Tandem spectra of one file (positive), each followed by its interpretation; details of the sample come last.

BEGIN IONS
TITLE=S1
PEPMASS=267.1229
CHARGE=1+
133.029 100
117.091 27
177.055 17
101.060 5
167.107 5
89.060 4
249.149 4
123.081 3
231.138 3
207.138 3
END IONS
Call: C14H19O5+; most likely C14H18O5 as [M+H]+. No structure assigned. Elutes at 7.1 min.
Peak assignments: 177.055 C10H9O3+; 167.107 C10H15O2+; 133.029 C8H5O2+; 117.091 C6H13O2+; 101.060 C5H9O2+

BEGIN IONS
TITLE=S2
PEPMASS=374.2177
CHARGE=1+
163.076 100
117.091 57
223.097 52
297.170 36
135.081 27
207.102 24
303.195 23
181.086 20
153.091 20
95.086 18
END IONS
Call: C18H32NO7+; most likely C18H28O7 as [M+NH4]+. No structure assigned. Elutes at 7.4 min.
Peak assignments: 297.170 C16H25O5+; 181.086 C10H13O3+; 163.076 C10H11O2+; 153.091 C9H13O2+; 135.081 C9H11O+; 117.091 C6H13O2+; 95.086 C7H11+

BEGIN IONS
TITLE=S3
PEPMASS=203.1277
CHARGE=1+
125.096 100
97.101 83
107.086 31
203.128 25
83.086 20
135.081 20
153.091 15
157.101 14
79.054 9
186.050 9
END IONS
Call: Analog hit: Azelaic acid | O=C(O)CCCCCCCC(=O)O | [M+H]+ | delta +14.0157 | +CH2. That gives C10H18O4 ([M+H]+). The scaffold is a hypothesis. Elutes at 7.2 min.
Peak assignments: 203.128 C10H19O4+ precursor; 153.091 C9H13O2+; 135.081 C9H11O+; 125.096 C8H13O+; 107.086 C8H11+; 97.101 C7H13+; 83.086 C6H11+; 79.054 C6H7+

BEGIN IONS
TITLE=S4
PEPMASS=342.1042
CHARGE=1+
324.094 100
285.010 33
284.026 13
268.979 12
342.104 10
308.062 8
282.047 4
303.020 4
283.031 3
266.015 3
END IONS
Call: No confident match or formula. Elutes at 7.6 min.

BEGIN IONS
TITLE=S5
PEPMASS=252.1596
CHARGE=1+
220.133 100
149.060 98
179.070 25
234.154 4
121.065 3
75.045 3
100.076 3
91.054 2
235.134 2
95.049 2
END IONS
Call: Not annotated. Elutes at 7.4 min.

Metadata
Source given for the study: environmental samples
Instrument: Q Exactive
Study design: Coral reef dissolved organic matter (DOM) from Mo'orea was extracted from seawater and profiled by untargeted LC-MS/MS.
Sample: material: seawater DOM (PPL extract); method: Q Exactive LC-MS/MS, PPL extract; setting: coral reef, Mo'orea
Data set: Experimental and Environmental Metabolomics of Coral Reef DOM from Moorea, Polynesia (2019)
